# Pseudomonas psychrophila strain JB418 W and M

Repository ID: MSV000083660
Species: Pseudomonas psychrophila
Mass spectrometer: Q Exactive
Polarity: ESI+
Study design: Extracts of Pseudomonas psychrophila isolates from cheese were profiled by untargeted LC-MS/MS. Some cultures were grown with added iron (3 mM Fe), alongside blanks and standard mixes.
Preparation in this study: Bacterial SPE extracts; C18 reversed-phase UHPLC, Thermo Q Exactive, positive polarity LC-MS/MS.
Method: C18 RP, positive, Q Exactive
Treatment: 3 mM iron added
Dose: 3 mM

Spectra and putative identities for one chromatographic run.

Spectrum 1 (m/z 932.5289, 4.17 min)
peak 70.065 / 100 [C4H8N+]
peak 86.097 / 87 [C5H12N+]
peak 104.053 / 51 [C4H10NS+]
peak 120.081 / 20 [C8H10N+]
peak 183.149 / 48 [C10H19N2O+]
peak 200.103 / 20
peak 201.106 / 20
peak 211.144 / 24
peak 339.203 / 30
peak 342.185 / 24
Annotation: Ion C45H74N9O10S+, likely [M+H]+ of C45H73N9O10S; structure open. (p = 0.92)

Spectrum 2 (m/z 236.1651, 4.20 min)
peak 57.070 / 8 [C4H9+]
peak 85.949 / 3
peak 91.868 / 6
peak 121.101 / 3 [C9H13+]
peak 125.071 / 11
peak 134.096 / 7 [C9H12N+]
peak 148.112 / 7 [C10H14N+ (C4H8O2 lost)]
peak 190.159 / 9 [C13H20N+ (CH2O2 lost)]
peak 208.169 / 40 [C13H22NO+ (CO lost)]
peak 236.164 / 100 [precursor]
Annotation: Ion C14H22NO2+, likely [M+H]+ of C14H21NO2; structure open. Likely class: Pyridines and derivatives. (p = 0.94)

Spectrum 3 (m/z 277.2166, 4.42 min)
peak 67.055 / 18 [C5H7+]
peak 81.070 / 28 [C6H9+]
peak 91.865 / 22
peak 93.070 / 52 [C7H9+]
peak 95.085 / 17 [C7H11+]
peak 107.086 / 34 [C8H11+]
peak 109.065 / 22 [C7H9O+]
peak 135.117 / 19 [C10H15+]
peak 149.132 / 21 [C11H17+]
peak 277.216 / 100 [precursor]
Annotation: The ion is C18H29O2+. (p = 1.00)

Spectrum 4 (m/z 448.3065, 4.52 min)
peak 76.040 / 38 [C2H6NO2+]
peak 158.082 / 20 [C7H12NO3+ (piece *C(C)CCC(=O)NCC(=O)O)]
peak 199.149 / 19 [C15H19+]
peak 209.133 / 27 [C16H17+]
peak 213.164 / 23 [C16H21+]
peak 227.143 / 17 [C16H19O+]
peak 319.243 / 42 [C24H31+]
peak 337.252 / 71 [C24H33O+]
peak 412.285 / 100 [C26H38NO3+ (2 H2O lost)]
peak 413.288 / 13
Annotation: Level 2: glycocholic acid | C26H43NO6 | [M+H-H2O]+ | CC(CCC(=O)NCC(=O)O)C1CCC2C3C(O)CC4CC(O)CCC4(C)C3CC(O)C12C

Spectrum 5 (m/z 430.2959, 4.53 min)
peak 76.040 / 54 [C2H6NO2+]
peak 158.081 / 41 [C7H12NO3+]
peak 199.148 / 22 [C15H19+]
peak 209.133 / 45 [C16H17+]
peak 213.164 / 29 [C16H21+]
peak 227.143 / 36 [C16H19O+]
peak 227.179 / 20
peak 319.242 / 54 [C24H31+]
peak 337.253 / 86 [C24H33O+ (C2H7NO3 lost)]
peak 412.285 / 100 [C26H38NO3+ (H2O lost)]
Annotation: The ion is C26H40NO4+. (p = 1.00)

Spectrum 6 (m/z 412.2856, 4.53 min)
peak 76.040 / 60 [C2H6NO2+]
peak 158.081 / 36 [C7H12NO3+]
peak 199.148 / 22 [C15H19+]
peak 209.133 / 55 [C16H17+]
peak 213.164 / 30 [C16H21+]
peak 227.143 / 34 [C16H19O+]
peak 227.179 / 21 [C17H23+]
peak 319.242 / 62 [C24H31+ (C2H7NO3 lost)]
peak 337.253 / 100 [C24H33O+ (C2H5NO2 lost)]
peak 412.284 / 84 [precursor]
Annotation: Ion C26H38NO3+, likely [M+H-2H2O]+ of C26H41NO5; structure open. Likely class: Steroids and steroid derivatives. (p = 0.90)

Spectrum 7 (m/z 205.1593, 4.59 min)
peak 81.070 / 14 [C6H9+]
peak 93.070 / 20 [C7H9+]
peak 105.070 / 13 [C8H9+]
peak 121.101 / 30 [C9H13+ (C5H8O lost)]
peak 131.086 / 15 [C10H11+ (C4H10O lost)]
peak 145.102 / 17 [C11H13+ (C3H8O lost)]
peak 149.060 / 15
peak 149.096 / 15 [C10H13O+ (C4H8 lost)]
peak 187.148 / 35 [C14H19+ (H2O lost)]
peak 205.159 / 100 [precursor]
Annotation: The ion is C14H21O+. (p = 1.00)

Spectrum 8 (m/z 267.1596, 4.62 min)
peak 57.070 / 18 [C4H9+]
peak 121.064 / 6 [C8H9O+]
peak 123.081 / 3
peak 165.091 / 14 [C10H13O2+]
peak 165.128 / 8 [C11H17O+]
peak 207.138 / 49 [C13H19O2+ (C2H4O2 lost)]
peak 211.097 / 4 [C11H15O4+ (C4H8 lost)]
peak 249.149 / 100 [C15H21O3+ (H2O lost)]
peak 250.152 / 8
peak 267.159 / 17 [precursor]
Annotation: The ion is C15H23O4+. (p = 0.99)

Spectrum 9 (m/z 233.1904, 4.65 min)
peak 93.070 / 10 [C7H9+]
peak 121.101 / 13 [C9H13+]
peak 133.101 / 10 [C10H13+]
peak 145.101 / 12 [C11H13+ (C5H12O lost)]
peak 147.117 / 10 [C11H15+ (C5H10O lost)]
peak 149.060 / 10
peak 149.097 / 32 [C10H13O+ (C6H12 lost)]
peak 161.134 / 9 [C12H17+ (C4H8O lost)]
peak 215.179 / 23 [C16H23+ (H2O lost)]
peak 233.190 / 100 [precursor]
Annotation: The ion is C16H25O+. (p = 1.00)

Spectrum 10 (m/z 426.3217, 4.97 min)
peak 107.086 / 5 [C8H11+]
peak 147.117 / 5 [C11H15+]
peak 213.164 / 8 [C16H21+]
peak 227.144 / 5 [C16H19O+]
peak 245.153 / 8
peak 319.242 / 6
peak 337.253 / 7 [C24H33O+ (H11NO4 lost)]
peak 355.263 / 100 [C24H35O2+ (H9NO3 lost)]
peak 356.266 / 10
peak 373.274 / 26 [C24H37O3+ (2 H2O + NH3 lost)]
Annotation: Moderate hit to cholic acid, CC(CCC(=O)O)C1CCC2C3C(O)CC4CC(O)CCC4(C)C3CC(O)C12C; C24H40O5 as [M+NH4]+. The formula is firmer than the structure.

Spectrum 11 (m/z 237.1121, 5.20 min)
peak 57.070 / 21 [C4H9+]
peak 95.085 / 12 [C7H11+]
peak 111.044 / 23 [C6H7O2+]
peak 125.071 / 61
peak 137.097 / 17 [C9H13O+]
peak 153.055 / 25 [C8H9O3+ (C5H8O lost)]
peak 181.122 / 13 [C11H17O2+ (C2O2 lost)]
peak 191.107 / 19 [C12H15O2+ (CH2O2 lost)]
peak 209.118 / 100 [C12H17O3+ (CO lost)]
peak 237.110 / 27 [precursor]
Annotation: The ion is C13H17O4+. (p = 0.99).
Ranked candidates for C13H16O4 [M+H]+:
  CC1(C)CC(=O)C2=C(C1)OC1OC(=O)CC21C (0.11)
  CC1(C)CC(=O)C2=C(C1)OC1(CCC(=O)O1)C2 (0.06)
  none of these (0.83)

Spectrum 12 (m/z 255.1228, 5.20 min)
peak 57.070 / 8 [C4H9+]
peak 71.086 / 5 [C5H11+]
peak 109.101 / 5 [C8H13+]
peak 111.044 / 15 [C6H7O2+]
peak 153.055 / 12 [C8H9O3+]
peak 163.112 / 6 [C11H15O+ (C2H4O4 lost)]
peak 191.107 / 7 [C12H15O2+ (CH2O2 + H2O lost)]
peak 195.138 / 9
peak 209.117 / 100 [C12H17O3+ (CH2O2 lost)]
peak 237.112 / 29 [C13H17O4+ (H2O lost)]
Annotation: The ion is C13H19O5+. (p = 1.00)

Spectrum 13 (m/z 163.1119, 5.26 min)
peak 79.055 / 6 [C6H7+ (C5H8O lost)]
peak 91.868 / 12
peak 93.070 / 14 [C7H9+ (C4H6O lost)]
peak 95.086 / 6 [C7H11+ (C4H4O lost)]
peak 105.034 / 6 [C7H5O+ (C4H10 lost)]
peak 107.049 / 100 [C7H7O+ (C4H8 lost)]
peak 107.086 / 17 [C8H11+ (C3H4O lost)]
peak 121.101 / 9 [C9H13+ (C2H2O lost)]
peak 135.117 / 5 [C10H15+ (CO lost)]
peak 163.112 / 14 [precursor]
Annotation: The ion is C11H15O+. (p = 1.00)

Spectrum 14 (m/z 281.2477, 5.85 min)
peak 55.055 / 40 [C4H7+]
peak 57.070 / 60 [C4H9+]
peak 67.055 / 40 [C5H7+]
peak 69.070 / 95 [C5H9+]
peak 71.086 / 58 [C5H11+]
peak 81.070 / 100 [C6H9+]
peak 83.086 / 92 [C6H11+]
peak 95.086 / 82 [C7H11+]
peak 97.101 / 77 [C7H13+]
peak 109.101 / 63 [C8H13+]
Annotation: The ion is C18H33O2+. Likely class: Fatty Acyls. (p = 1.00)

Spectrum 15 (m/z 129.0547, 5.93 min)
peak 55.055 / 46 [C4H7+ (C2H2O3 lost)]
peak 69.034 / 100 [C4H5O+ (C2H4O2 lost)]
peak 69.070 / 8
peak 83.049 / 26 [C5H7O+ (CH2O2 lost)]
peak 83.086 / 6
peak 88.908 / 5
peak 88.953 / 5
peak 111.044 / 28 [C6H7O2+ (H2O lost)]
peak 112.076 / 8
peak 129.055 / 9 [precursor]
Annotation: The ion is C6H9O3+. (p = 1.00)

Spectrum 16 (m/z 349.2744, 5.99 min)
peak 63.061 / 5
peak 81.070 / 6 [C6H9+]
peak 95.086 / 8 [C7H11+]
peak 140.839 / 6
peak 179.143 / 7 [C12H19O+]
peak 191.143 / 12 [C13H19O+]
peak 241.790 / 7
peak 303.268 / 32 [C21H35O+ (CH2O2 lost)]
peak 331.263 / 100 [C22H35O2+ (H2O lost)]
peak 332.268 / 13
Annotation: Ion C22H37O3+, likely [M+H]+ of C22H36O3; structure open. (p = 0.71).
Ranked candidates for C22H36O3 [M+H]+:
  12,15-Epoxy-13,14-dimethyleicosa-10,12,14-trienoic acid, CCCCCc1oc(C=CCCCCCCCCC(=O)O)c(C)c1C (0.16)
  10-(4-octylfuran-3-yl)dec-8-enoic acid, CCCCCCCCc1cocc1CC=CCCCCCCC(=O)O (0.05)
  CC=CCCCC=CC1CCC(=O)C1CCCCCC(C)(C)C(=O)O (0.05)
  20-(oxiren-2-yl)icosa-17,19-dienoic acid, O=C(O)CCCCCCCCCCCCCCCC=CC=CC1=CO1 (0.04)
  CCCCCC=CCC=CC=C(O)C1CC1CCCCCCC(=O)O (0.04)
  none of these (0.66)

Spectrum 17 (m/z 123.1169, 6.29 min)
peak 55.055 / 3
peak 57.070 / 3
peak 67.055 / 24 [C5H7+ (C4H8 lost)]
peak 69.070 / 1
peak 79.054 / 7 [C6H7+ (C3H8 lost)]
peak 81.070 / 100 [C6H9+ (C3H6 lost)]
peak 82.073 / 3
peak 95.086 / 8 [C7H11+ (C2H4 lost)]
peak 123.117 / 25 [precursor]
Annotation: The ion is C9H15+. (p = 1.00)

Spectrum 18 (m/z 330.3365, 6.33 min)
peak 70.066 / 6 [C4H8N+]
peak 88.076 / 15 [C4H10NO+]
peak 106.086 / 7 [C4H12NO2+]
peak 167.141 / 4
peak 172.936 / 4
peak 196.153 / 4
peak 203.058 / 4
peak 225.038 / 4
peak 312.327 / 8 [C20H42NO+ (H2O lost)]
peak 330.337 / 100 [precursor]
Annotation: The ion is C20H44NO2+. (p = 0.92).
Ranked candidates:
  2-[hexadecyl(2-hydroxyethyl)amino]ethanol, CCCCCCCCCCCCCCCCN(CCO)CCO as [M+H]+ (0.12)
  eicosanoate, CCCCCCCCCCCCCCCCCCCC(=O)O as [M+NH4]+ (0.04)
  none of these (0.84)

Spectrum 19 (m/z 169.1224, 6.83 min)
peak 55.055 / 14 [C4H7+]
peak 71.013 / 65 [C3H3O2+ (C7H14 lost)]
peak 81.070 / 68 [C6H9+ (C4H8O2 lost)]
peak 99.044 / 19 [C5H7O2+ (C5H10 lost)]
peak 109.065 / 100 [C7H9O+ (C3H8O lost)]
peak 111.044 / 37 [C6H7O2+ (C4H10 lost)]
peak 113.060 / 25 [C6H9O2+ (C4H8 lost)]
peak 123.081 / 48 [C8H11O+ (C2H6O lost)]
peak 127.076 / 21 [C7H11O2+ (C3H6 lost)]
peak 169.122 / 99 [precursor]
Annotation: The ion is C10H17O2+. (p = 1.00)

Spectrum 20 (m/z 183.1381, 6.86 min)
peak 55.055 / 18 [C4H7+]
peak 57.070 / 22 [C4H9+]
peak 67.055 / 14 [C5H7+]
peak 71.013 / 75 [C3H3O2+]
peak 81.070 / 21 [C6H9+]
peak 95.086 / 25 [C7H11+ (C4H8O2 lost)]
peak 99.044 / 17 [C5H7O2+ (C6H12 lost)]
peak 113.060 / 30 [C6H9O2+ (C5H10 lost)]
peak 123.081 / 19 [C8H11O+ (C3H8O lost)]
peak 183.138 / 100 [precursor]
Annotation: The ion is C11H19O2+. (p = 1.00)

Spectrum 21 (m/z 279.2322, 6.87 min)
peak 57.070 / 36 [C4H9+]
peak 67.055 / 67 [C5H7+]
peak 71.086 / 21 [C5H11+]
peak 81.070 / 100 [C6H9+]
peak 95.086 / 75 [C7H11+]
peak 109.101 / 68 [C8H13+]
peak 123.117 / 33 [C9H15+]
peak 169.122 / 21 [C10H17O2+]
peak 183.138 / 31 [C11H19O2+ (C7H12 lost)]
peak 279.232 / 66 [precursor]
Annotation: The ion is C18H31O2+. Likely class: Fatty Acyls. (p = 1.00)

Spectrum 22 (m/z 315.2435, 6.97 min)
peak 53.905 / 4
peak 164.107 / 9 [C10H14NO+]
peak 220.169 / 26 [C14H22NO+ (C6H9N lost)]
peak 220.768 / 6
peak 256.267 / 6
peak 258.186 / 100 [C17H24NO+ (C3H7N lost)]
peak 259.189 / 16
peak 298.217 / 7 [C20H28NO+ (NH3 lost)]
peak 315.243 / 31 [precursor]
Annotation: Tentative composition C20H31N2O+. (p = 0.88)

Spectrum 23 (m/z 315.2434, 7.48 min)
peak 164.107 / 7 [C10H14NO+]
peak 218.260 / 4
peak 220.170 / 12 [C14H22NO+ (C6H9N lost)]
peak 239.031 / 4
peak 258.186 / 100 [C17H24NO+ (C3H7N lost)]
peak 259.190 / 12
peak 298.186 / 5
peak 298.216 / 10 [C20H28NO+ (NH3 lost)]
peak 315.243 / 30 [precursor]
Annotation: Tentative composition C20H31N2O+. (p = 0.88)

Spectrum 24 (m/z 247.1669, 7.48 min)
peak 58.893 / 6
peak 67.003 / 6
peak 107.064 / 7
peak 110.001 / 8
peak 124.087 / 100 [C6H10N3+]
peak 239.948 / 8
Annotation: The ion is C12H19N6+. Another ion of the same compound would help confirm this. (p = 0.96)

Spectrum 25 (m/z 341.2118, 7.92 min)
peak 57.070 / 10 [C4H9+]
peak 187.076 / 7 [C12H11O2+]
peak 201.091 / 19 [C13H13O2+]
peak 257.154 / 14 [C17H21O2+ (C5H8O lost)]
peak 299.200 / 18 [C20H27O2+ (C2H2O lost)]
peak 311.162 / 9
peak 326.189 / 14 [C21H26O3+•]
peak 341.212 / 100 [precursor]
Annotation: The ion is C22H29O3+. (p = 0.99)

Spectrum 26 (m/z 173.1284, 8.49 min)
peak 74.024 / 21 [C2H4NO2+ (C6H13N lost)]
peak 74.060 / 5 [C3H8NO+ (C5H9NO lost)]
peak 90.903 / 7
peak 100.112 / 6 [C6H14N+ (C2H3NO2 lost)]
peak 118.050 / 10
peak 138.091 / 9 [C8H12NO+ (H2O + NH3 lost)]
peak 149.941 / 15
peak 156.102 / 100 [C8H14NO2+ (NH3 lost)]
peak 157.105 / 6
peak 173.129 / 31 [precursor]
Annotation: Formula C8H16N2O2 ([M+H]+), rings plus double bonds: 2. No structure assigned.

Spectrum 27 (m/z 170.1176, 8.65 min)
peak 81.070 / 43 [C6H9+ (C3H7NO2 lost)]
peak 109.065 / 63 [C7H9O+ (C2H7NO lost)]
peak 110.068 / 19
peak 111.044 / 22 [C6H7O2+ (C3H9N lost)]
peak 111.080 / 19 [C7H11O+ (C2H5NO lost)]
peak 112.076 / 19 [C6H10NO+ (C3H6O lost)]
peak 123.081 / 35 [C8H11O+ (CH5NO lost)]
peak 124.112 / 24 [C8H14N+ (CH2O2 lost)]
peak 152.107 / 25 [C9H14NO+ (H2O lost)]
peak 170.118 / 100 [precursor]
Annotation: The ion is C9H16NO2+. (p = 0.99)

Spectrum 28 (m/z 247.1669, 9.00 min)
peak 102.091 / 4
peak 124.087 / 100 [C6H10N3+]
peak 136.062 / 11 [C5H6N5+]
peak 148.087 / 4
peak 167.861 / 5
peak 190.167 / 4
peak 216.861 / 4
Annotation: The ion is C12H19N6+. Another ion of the same compound would help confirm this. (p = 0.92)

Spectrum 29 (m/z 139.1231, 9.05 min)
peak 72.937 / 3
peak 80.948 / 9
peak 97.065 / 6
peak 97.076 / 10 [C5H9N2+ (C3H6 lost)]
peak 98.060 / 3
peak 98.096 / 11 [C6H12N+ (C2H3N lost)]
peak 111.092 / 10 [C6H11N2+ (C2H4 lost)]
peak 113.963 / 6
peak 121.101 / 4
peak 139.123 / 100 [precursor]
Annotation: The ion is C8H15N2+. (p = 0.96)

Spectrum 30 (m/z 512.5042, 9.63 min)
peak 70.065 / 8 [C4H8N+]
peak 88.076 / 11 [C4H10NO+]
peak 102.092 / 9 [C5H12NO+]
peak 146.150 / 6
peak 232.793 / 6
peak 256.264 / 100 [C16H34NO+]
peak 257.266 / 6
peak 283.263 / 93 [C18H35O2+]
peak 284.267 / 10
peak 512.504 / 85 [precursor]
Annotation: The ion is C32H66NO3+. (p = 0.99)

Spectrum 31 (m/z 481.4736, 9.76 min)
peak 225.233 / 20 [C14H29N2+]
peak 226.217 / 100 [C14H28NO+]
peak 243.243 / 24 [C14H31N2O+]
peak 254.248 / 9 [C16H32NO+]
peak 281.295 / 28 [C18H37N2+]
peak 282.279 / 80 [C18H36NO+]
peak 283.284 / 7
peak 299.305 / 23 [C18H39N2O+]
peak 403.166 / 6
peak 481.475 / 7 [precursor]
Annotation: Ion C30H61N2O2+, likely [M+H]+ of C30H60N2O2; structure open. (p = 0.96).
Ranked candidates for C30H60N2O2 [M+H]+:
  CCCCCCCCCCCCCCCC(=O)NCCNC(=O)CCCCCCCCCCC (in silico) (0.18)
  none of these (0.82)

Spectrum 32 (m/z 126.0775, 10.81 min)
peak 57.045 / 2 [C2H5N2+ (C2H3N3 lost)]
peak 79.054 / 3
peak 81.070 / 7
peak 83.049 / 2
peak 84.056 / 8 [C3H6N3+ (CH2N2 lost)]
peak 85.051 / 15
peak 97.065 / 3
peak 107.086 / 2
peak 109.065 / 3
peak 126.078 / 100 [precursor]
Annotation: The ion is C4H8N5+. Likely class: Triazines. (p = 0.99)

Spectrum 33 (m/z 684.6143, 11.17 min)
peak 57.070 / 39 [C4H9+]
peak 71.086 / 61 [C5H11+]
peak 81.070 / 21 [C6H9+]
peak 85.101 / 23 [C6H13+]
peak 95.086 / 34 [C7H11+]
peak 99.081 / 39 [C6H11O+]
peak 109.101 / 16 [C8H13+]
peak 383.317 / 27 [C23H43O4+]
peak 411.347 / 100 [C25H47O4+]
peak 551.500 / 30
Annotation: Lipid: TG 38:0 (C41H78O6, [M+NH4]+).
